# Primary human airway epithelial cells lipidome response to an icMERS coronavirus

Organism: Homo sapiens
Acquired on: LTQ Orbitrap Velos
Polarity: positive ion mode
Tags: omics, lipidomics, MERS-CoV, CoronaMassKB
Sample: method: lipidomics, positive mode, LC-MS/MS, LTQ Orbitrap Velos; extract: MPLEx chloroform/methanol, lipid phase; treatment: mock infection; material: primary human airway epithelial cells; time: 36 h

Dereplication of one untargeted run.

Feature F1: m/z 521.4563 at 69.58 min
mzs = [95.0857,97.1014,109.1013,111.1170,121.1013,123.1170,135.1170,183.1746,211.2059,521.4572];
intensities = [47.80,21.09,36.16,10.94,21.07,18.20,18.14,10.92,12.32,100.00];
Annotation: The ion is C33H61O4+. Likely class: Glycerolipids. Estimated probability 1.00.
Fragment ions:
- m/z 95.0857 C7H11+
- m/z 97.1014 C7H13+
- m/z 109.1013 C8H13+
- m/z 111.1170 C8H15+
- m/z 121.1013 C9H13+
- m/z 123.1170 C9H15+
- m/z 135.1170 C10H15+
- m/z 183.1746 C12H23O+
- m/z 211.2059 C14H27O+
- m/z 521.4572 C33H61O4+ (precursor)

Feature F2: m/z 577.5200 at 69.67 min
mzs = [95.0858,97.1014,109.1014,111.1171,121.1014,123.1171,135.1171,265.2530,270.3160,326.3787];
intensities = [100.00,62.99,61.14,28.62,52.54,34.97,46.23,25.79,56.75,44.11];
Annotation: The ion is C37H69O4+. Likely class: Glycerolipids. Estimated probability 1.00.
Fragment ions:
- m/z 95.0858 C7H11+
- m/z 97.1014 C7H13+
- m/z 109.1014 C8H13+
- m/z 111.1171 C8H15+
- m/z 121.1014 C9H13+
- m/z 123.1171 C9H15+
- m/z 135.1171 C10H15+
- m/z 265.2530 C18H33O+

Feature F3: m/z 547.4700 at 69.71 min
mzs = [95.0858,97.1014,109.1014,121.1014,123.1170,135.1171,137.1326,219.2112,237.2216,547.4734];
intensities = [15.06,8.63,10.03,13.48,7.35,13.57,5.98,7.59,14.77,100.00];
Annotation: The ion is C35H63O4+. Likely class: Glycerolipids. Estimated probability 0.97.
Fragment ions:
- m/z 95.0858 C7H11+
- m/z 97.1014 C7H13+
- m/z 109.1014 C8H13+
- m/z 121.1014 C9H13+
- m/z 123.1170 C9H15+
- m/z 135.1171 C10H15+
- m/z 137.1326 C10H17+
- m/z 219.2112 C16H27+
- m/z 237.2216 C16H29O+
- m/z 547.4734 C35H63O4+ (precursor)

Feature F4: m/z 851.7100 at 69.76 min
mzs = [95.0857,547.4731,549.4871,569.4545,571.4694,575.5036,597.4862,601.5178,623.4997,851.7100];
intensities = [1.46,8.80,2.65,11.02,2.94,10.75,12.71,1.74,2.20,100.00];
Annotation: C53H96NaO6+; most likely C53H96O6 as [M+Na]+. No structure assigned. Likely class: Glycerolipids. Estimated probability 0.97.
Fragment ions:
- m/z 95.0857 C7H11+
- m/z 571.4694 C35H64NaO4+
- m/z 623.4997 C39H68NaO4+
- m/z 851.7100 C53H96NaO6+ (precursor)

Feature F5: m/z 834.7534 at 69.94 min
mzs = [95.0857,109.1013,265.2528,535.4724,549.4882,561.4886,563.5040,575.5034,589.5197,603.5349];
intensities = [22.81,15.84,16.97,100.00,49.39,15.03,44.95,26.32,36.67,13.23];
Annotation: Level 3: TG 49:2 | C52H96O6 | [M+NH4]+.
Fragment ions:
- m/z 95.0857 C7H11+
- m/z 109.1013 C8H13+
- m/z 265.2528 C18H33O+
- m/z 535.4724 C34H63O4+
- m/z 549.4882 C35H65O4+
- m/z 561.4886 C36H65O4+
- m/z 563.5040 C36H67O4+
- m/z 575.5034 C37H67O4+
- m/z 589.5197 C38H69O4+
- m/z 603.5349 C39H71O4+

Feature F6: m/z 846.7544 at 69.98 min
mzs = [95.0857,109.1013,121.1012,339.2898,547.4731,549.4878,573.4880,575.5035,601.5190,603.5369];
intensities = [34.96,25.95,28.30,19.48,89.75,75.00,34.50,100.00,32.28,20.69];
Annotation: triacylglycerol; TG 50:3; C53H96O6; [M+NH4]+.
Fragment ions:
- m/z 95.0857 C7H11+
- m/z 109.1013 C8H13+
- m/z 121.1012 C9H13+
- m/z 339.2898 C21H39O3+
- m/z 547.4731 C35H63O4+
- m/z 549.4878 C35H65O4+
- m/z 573.4880 C37H65O4+
- m/z 575.5035 C37H67O4+
- m/z 601.5190 C39H69O4+
- m/z 603.5369 C39H71O4+

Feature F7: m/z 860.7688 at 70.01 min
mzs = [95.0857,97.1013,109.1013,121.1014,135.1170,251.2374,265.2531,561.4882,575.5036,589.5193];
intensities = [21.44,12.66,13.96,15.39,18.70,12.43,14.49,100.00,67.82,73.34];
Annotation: Lipid: TG 51:3 (C54H98O6, [M+NH4]+).
Fragment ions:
- m/z 95.0857 C7H11+
- m/z 97.1013 C7H13+
- m/z 109.1013 C8H13+
- m/z 121.1014 C9H13+
- m/z 135.1170 C10H15+
- m/z 251.2374 C17H31O+
- m/z 265.2531 C18H33O+
- m/z 561.4882 C36H65O4+
- m/z 575.5036 C37H67O4+
- m/z 589.5193 C38H69O4+

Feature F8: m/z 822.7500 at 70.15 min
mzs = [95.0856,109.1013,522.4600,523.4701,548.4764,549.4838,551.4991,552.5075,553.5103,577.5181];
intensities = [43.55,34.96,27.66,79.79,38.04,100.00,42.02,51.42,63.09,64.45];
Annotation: Lipid: TG 48:1 (C51H96O6, [M+NH4]+).
Fragment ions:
- m/z 95.0856 C7H11+
- m/z 109.1013 C8H13+
- m/z 523.4701 C33H63O4+
- m/z 577.5181 C37H69O4+

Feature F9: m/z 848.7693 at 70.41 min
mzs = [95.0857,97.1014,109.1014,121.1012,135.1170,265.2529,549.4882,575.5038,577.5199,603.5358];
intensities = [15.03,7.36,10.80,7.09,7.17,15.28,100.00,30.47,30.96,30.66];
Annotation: [M+NH4]+ of TG 50:2, C53H98O6 (rule-based lipid annotation).
Fragment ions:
- m/z 95.0857 C7H11+
- m/z 97.1014 C7H13+
- m/z 109.1014 C8H13+
- m/z 121.1012 C9H13+
- m/z 135.1170 C10H15+
- m/z 265.2529 C18H33O+
- m/z 549.4882 C35H65O4+
- m/z 575.5038 C37H67O4+
- m/z 577.5199 C37H69O4+
- m/z 603.5358 C39H71O4+

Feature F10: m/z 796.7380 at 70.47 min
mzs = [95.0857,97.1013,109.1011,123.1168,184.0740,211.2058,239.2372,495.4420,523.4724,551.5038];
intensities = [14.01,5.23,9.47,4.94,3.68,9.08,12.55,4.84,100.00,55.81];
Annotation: [M+NH4]+ of TG 46:0, C49H94O6 (rule-based lipid annotation). Only the total of carbons and double bonds is known.
Fragment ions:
- m/z 95.0857 C7H11+
- m/z 97.1013 C7H13+
- m/z 109.1011 C8H13+
- m/z 123.1168 C9H15+
- m/z 211.2058 C14H27O+
- m/z 239.2372 C16H31O+
- m/z 495.4420 C31H59O4+
- m/z 523.4724 C33H63O4+
- m/z 551.5038 C35H67O4+

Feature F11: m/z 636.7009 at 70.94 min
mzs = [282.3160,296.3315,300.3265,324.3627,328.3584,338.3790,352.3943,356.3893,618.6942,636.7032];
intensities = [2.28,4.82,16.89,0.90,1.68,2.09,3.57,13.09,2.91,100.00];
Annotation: Best ion formula, uncertain: C43H90NO+. Estimated probability 0.66.
Fragment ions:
- m/z 282.3160 C19H40N+
- m/z 296.3315 C20H42N+
- m/z 300.3265 C19H42NO+
- m/z 324.3627 C22H46N+
- m/z 328.3584 C21H46NO+
- m/z 338.3790 C23H48N+
- m/z 352.3943 C24H50N+
- m/z 356.3893 C23H50NO+
- m/z 618.6942 C43H88N+
- m/z 636.7032 C43H90NO+ (precursor)

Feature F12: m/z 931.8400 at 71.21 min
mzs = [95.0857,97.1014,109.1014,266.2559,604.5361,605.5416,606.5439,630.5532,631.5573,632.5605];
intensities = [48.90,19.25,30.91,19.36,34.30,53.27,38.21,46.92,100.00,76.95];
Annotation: C58H111N2O6+ fits the precursor and fragments; [M+NH4]+ of C58H107NO6. Structure not assigned.
Fragment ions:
- m/z 95.0857 C7H11+
- m/z 97.1014 C7H13+
- m/z 109.1014 C8H13+
- m/z 605.5416 C38H71NO4+•
- m/z 606.5439 C38H72NO4+
- m/z 631.5573 C40H73NO4+•
- m/z 632.5605 C40H74NO4+

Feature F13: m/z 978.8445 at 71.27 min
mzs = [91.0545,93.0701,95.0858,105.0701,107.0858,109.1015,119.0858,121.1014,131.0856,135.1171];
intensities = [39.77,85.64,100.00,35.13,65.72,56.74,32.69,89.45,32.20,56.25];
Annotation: Best ion formula, uncertain: C63H112NO6+. Likely class: Glycerolipids. Estimated probability 0.65.
Fragment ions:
- m/z 91.0545 C7H7+
- m/z 93.0701 C7H9+
- m/z 95.0858 C7H11+
- m/z 105.0701 C8H9+
- m/z 107.0858 C8H11+
- m/z 109.1015 C8H13+
- m/z 119.0858 C9H11+
- m/z 121.1014 C9H13+
- m/z 131.0856 C10H11+
- m/z 135.1171 C10H15+

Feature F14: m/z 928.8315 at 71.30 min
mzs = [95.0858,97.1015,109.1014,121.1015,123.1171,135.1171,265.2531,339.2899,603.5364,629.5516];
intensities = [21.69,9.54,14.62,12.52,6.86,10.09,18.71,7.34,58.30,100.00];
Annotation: [M+NH4]+ of TG 56:4, C59H106O6 (rule-based lipid annotation).
Fragment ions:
- m/z 95.0858 C7H11+
- m/z 97.1015 C7H13+
- m/z 109.1014 C8H13+
- m/z 121.1015 C9H13+
- m/z 123.1171 C9H15+
- m/z 135.1171 C10H15+
- m/z 265.2531 C18H33O+
- m/z 339.2899 C21H39O3+
- m/z 603.5364 C39H71O4+
- m/z 629.5516 C41H73O4+

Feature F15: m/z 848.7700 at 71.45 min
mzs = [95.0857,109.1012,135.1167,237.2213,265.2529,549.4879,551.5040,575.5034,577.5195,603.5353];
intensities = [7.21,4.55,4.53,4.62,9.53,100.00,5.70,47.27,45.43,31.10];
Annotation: triacylglycerol; TG 50:2; C53H98O6; [M+NH4]+.
Fragment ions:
- m/z 95.0857 C7H11+
- m/z 109.1012 C8H13+
- m/z 135.1167 C10H15+
- m/z 237.2213 C16H29O+
- m/z 265.2529 C18H33O+
- m/z 549.4879 C35H65O4+
- m/z 551.5040 C35H67O4+
- m/z 575.5034 C37H67O4+
- m/z 577.5195 C37H69O4+
- m/z 603.5353 C39H71O4+

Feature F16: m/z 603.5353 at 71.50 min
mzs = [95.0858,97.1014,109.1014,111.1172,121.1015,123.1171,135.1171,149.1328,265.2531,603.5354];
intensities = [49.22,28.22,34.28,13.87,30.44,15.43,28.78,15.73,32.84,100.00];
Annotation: The ion is C39H71O4+. Likely class: Glycerolipids. Estimated probability 1.00. Co-elutes with F15, which gives this ion as a fragment: possibly formed in the source.
Fragment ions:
- m/z 95.0858 C7H11+
- m/z 97.1014 C7H13+
- m/z 109.1014 C8H13+
- m/z 111.1172 C8H15+
- m/z 121.1015 C9H13+
- m/z 123.1171 C9H15+
- m/z 135.1171 C10H15+
- m/z 149.1328 C11H17+
- m/z 265.2531 C18H33O+
- m/z 603.5354 C39H71O4+ (precursor)

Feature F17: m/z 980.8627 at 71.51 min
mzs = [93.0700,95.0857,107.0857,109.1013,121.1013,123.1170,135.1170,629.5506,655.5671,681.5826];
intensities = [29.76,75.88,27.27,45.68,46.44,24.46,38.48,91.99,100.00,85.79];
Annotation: triacylglycerol; TG 60:6; C63H110O6; [M+NH4]+. Sum composition; the individual chains are not resolved.
Fragment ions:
- m/z 93.0700 C7H9+
- m/z 95.0857 C7H11+
- m/z 107.0857 C8H11+
- m/z 109.1013 C8H13+
- m/z 121.1013 C9H13+
- m/z 123.1170 C9H15+
- m/z 135.1170 C10H15+
- m/z 629.5506 C41H73O4+
- m/z 655.5671 C43H75O4+
- m/z 681.5826 C45H77O4+

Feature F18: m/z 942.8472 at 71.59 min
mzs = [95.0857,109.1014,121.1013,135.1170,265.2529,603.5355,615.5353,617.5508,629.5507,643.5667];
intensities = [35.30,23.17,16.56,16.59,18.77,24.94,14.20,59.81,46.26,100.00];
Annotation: [M+NH4]+ of TG 57:4, C60H108O6 (rule-based lipid annotation).
Fragment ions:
- m/z 95.0857 C7H11+
- m/z 109.1014 C8H13+
- m/z 121.1013 C9H13+
- m/z 135.1170 C10H15+
- m/z 265.2529 C18H33O+
- m/z 603.5355 C39H71O4+
- m/z 615.5353 C40H71O4+
- m/z 617.5508 C40H73O4+
- m/z 629.5507 C41H73O4+
- m/z 643.5667 C42H75O4+

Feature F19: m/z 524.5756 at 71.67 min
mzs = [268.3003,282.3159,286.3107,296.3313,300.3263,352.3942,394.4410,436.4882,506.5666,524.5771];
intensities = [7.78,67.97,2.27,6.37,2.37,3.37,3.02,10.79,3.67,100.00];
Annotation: C35H74NO+; most likely C35H74NO as [M]+. No structure assigned. Likely class: Organonitrogen compounds. Estimated probability 0.76.
Fragment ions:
- m/z 268.3003 C18H38N+
- m/z 282.3159 C19H40N+
- m/z 296.3313 C20H42N+
- m/z 352.3942 C24H50N+
- m/z 394.4410 C27H56N+
- m/z 436.4882 C30H62N+
- m/z 506.5666 C35H72N+
- m/z 524.5771 C35H74NO+ (precursor)

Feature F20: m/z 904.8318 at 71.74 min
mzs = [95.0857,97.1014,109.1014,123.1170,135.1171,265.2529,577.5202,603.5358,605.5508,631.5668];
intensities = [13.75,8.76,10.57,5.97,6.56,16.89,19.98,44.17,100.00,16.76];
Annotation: [M+NH4]+ of TG 54:2, C57H106O6 (rule-based lipid annotation).
Fragment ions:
- m/z 95.0857 C7H11+
- m/z 97.1014 C7H13+
- m/z 109.1014 C8H13+
- m/z 123.1170 C9H15+
- m/z 135.1171 C10H15+
- m/z 265.2529 C18H33O+
- m/z 577.5202 C37H69O4+
- m/z 603.5358 C39H71O4+
- m/z 605.5508 C39H73O4+
- m/z 631.5668 C41H75O4+

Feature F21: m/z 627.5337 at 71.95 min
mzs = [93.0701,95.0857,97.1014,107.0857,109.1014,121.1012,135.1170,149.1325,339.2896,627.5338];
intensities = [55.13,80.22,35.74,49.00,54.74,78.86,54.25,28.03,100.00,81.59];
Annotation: C41H71O4+; most likely C41H72O5 as [M+H-H2O]+. No structure assigned. Likely class: Glycerolipids. Estimated probability 0.97.
Fragment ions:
- m/z 93.0701 C7H9+
- m/z 95.0857 C7H11+
- m/z 97.1014 C7H13+
- m/z 107.0857 C8H11+
- m/z 109.1014 C8H13+
- m/z 121.1012 C9H13+
- m/z 135.1170 C10H15+
- m/z 149.1325 C11H17+
- m/z 339.2896 C21H39O3+
- m/z 627.5338 C41H71O4+ (precursor)

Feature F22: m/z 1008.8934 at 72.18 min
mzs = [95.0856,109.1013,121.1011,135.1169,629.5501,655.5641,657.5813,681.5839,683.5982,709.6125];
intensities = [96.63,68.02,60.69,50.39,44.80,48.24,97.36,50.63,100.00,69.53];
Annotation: triacylglycerol; TG 62:6; C65H114O6; [M+NH4]+. Only the total of carbons and double bonds is known.
Fragment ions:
- m/z 95.0856 C7H11+
- m/z 109.1013 C8H13+
- m/z 121.1011 C9H13+
- m/z 135.1169 C10H15+
- m/z 629.5501 C41H73O4+
- m/z 655.5641 C43H75O4+
- m/z 657.5813 C43H77O4+
- m/z 681.5839 C45H77O4+
- m/z 683.5982 C45H79O4+
- m/z 709.6125 C47H81O4+

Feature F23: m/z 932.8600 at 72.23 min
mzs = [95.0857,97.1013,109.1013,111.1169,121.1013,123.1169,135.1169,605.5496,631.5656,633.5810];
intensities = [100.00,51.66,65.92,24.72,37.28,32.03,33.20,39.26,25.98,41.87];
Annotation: [M+NH4]+ of TG 56:2, C59H110O6 (rule-based lipid annotation).
Fragment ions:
- m/z 95.0857 C7H11+
- m/z 97.1013 C7H13+
- m/z 109.1013 C8H13+
- m/z 111.1169 C8H15+
- m/z 121.1013 C9H13+
- m/z 123.1169 C9H15+
- m/z 135.1169 C10H15+
- m/z 605.5496 C39H73O4+
- m/z 631.5656 C41H75O4+
- m/z 633.5810 C41H77O4+

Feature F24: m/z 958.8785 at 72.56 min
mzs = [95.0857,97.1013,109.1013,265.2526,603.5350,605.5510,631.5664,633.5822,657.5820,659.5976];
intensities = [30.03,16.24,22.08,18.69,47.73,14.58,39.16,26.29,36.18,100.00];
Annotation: [M+NH4]+ of TG 58:3, C61H112O6 (rule-based lipid annotation).
Fragment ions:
- m/z 95.0857 C7H11+
- m/z 97.1013 C7H13+
- m/z 109.1013 C8H13+
- m/z 265.2526 C18H33O+
- m/z 603.5350 C39H71O4+
- m/z 605.5510 C39H73O4+
- m/z 631.5664 C41H75O4+
- m/z 633.5822 C41H77O4+
- m/z 657.5820 C43H77O4+
- m/z 659.5976 C43H79O4+

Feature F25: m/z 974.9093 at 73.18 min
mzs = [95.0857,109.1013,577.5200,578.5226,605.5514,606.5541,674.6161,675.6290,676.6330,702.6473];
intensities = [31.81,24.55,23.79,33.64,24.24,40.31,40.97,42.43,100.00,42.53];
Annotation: Lipid: TG 59:2 (C62H116O6, [M+NH4]+).
Fragment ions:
- m/z 95.0857 C7H11+
- m/z 109.1013 C8H13+
- m/z 577.5200 C37H69O4+
- m/z 605.5514 C39H73O4+
- m/z 675.6290 C44H83O4+

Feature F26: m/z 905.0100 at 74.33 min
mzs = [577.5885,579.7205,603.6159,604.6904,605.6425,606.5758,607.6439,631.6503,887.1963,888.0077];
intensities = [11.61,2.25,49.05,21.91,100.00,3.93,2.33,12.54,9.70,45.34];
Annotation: Unassigned.

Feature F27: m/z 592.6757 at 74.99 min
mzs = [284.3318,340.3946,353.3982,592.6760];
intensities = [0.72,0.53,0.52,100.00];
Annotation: The ion is C41H86N+. Estimated probability 0.94.
Fragment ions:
- m/z 284.3318 C19H42N+
- m/z 340.3946 C23H50N+
- m/z 592.6760 C41H86N+ (precursor)
Candidates, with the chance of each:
- butyl-methyl-dioctadecylazanium, CCCCCCCCCCCCCCCCCC[N+](C)(CCCC)CCCCCCCCCCCCCCCCCC as [M]+ 0.14
- N-methyl-N-octadecyldocosan-1-amine, CCCCCCCCCCCCCCCCCCCCCCN(C)CCCCCCCCCCCCCCCCCC as [M+H]+ 0.07
- N-methyl-N-octadecyl-4-octyltetradecan-1-amine, CCCCCCCCCCCCCCCCCCN(C)CCCC(CCCCCCCC)CCCCCCCCCC as [M+H]+ 0.05
- not listed 0.74

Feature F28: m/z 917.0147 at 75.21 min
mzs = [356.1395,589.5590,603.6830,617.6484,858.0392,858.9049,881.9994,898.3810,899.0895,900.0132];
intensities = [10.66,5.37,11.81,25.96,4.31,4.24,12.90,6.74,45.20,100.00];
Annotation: Unknown.

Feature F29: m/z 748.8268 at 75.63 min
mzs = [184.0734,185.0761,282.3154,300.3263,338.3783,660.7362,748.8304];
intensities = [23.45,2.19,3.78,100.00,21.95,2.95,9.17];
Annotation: Formula only (level 4): ion C51H106NO+; adduct uncertain.
Fragment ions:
- m/z 300.3263 C19H42NO+
- m/z 338.3783 C23H48N+
- m/z 748.8304 C51H106NO+ (precursor)

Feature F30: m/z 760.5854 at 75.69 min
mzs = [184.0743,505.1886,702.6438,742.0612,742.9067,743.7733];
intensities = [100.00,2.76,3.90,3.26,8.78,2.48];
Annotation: [M+H]+ of PC 34:1, C42H82NO8P (rule-based lipid annotation).
Fragment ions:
- m/z 184.0743 C5H15NO4P+

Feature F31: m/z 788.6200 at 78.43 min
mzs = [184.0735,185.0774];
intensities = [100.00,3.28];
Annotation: C44H87NO8P+; most likely C44H86NO8P as [M+H]+. No structure assigned. Likely class: Glycerophospholipids. Estimated probability 0.99.
Fragment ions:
- m/z 184.0735 C5H15NO4P+

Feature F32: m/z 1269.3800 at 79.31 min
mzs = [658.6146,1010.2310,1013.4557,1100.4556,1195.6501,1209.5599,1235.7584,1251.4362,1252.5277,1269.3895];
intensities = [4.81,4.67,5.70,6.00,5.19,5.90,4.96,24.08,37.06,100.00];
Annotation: Unassigned.

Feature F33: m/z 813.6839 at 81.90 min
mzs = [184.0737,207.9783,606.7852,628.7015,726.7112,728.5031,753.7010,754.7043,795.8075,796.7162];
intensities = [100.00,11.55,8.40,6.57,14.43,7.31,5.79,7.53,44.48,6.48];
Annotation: SM 42:2;O2, C47H93N2O6P, [M+H]+; sphingomyelin by its class-specific fragments.
Fragment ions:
- m/z 184.0737 C5H15NO4P+
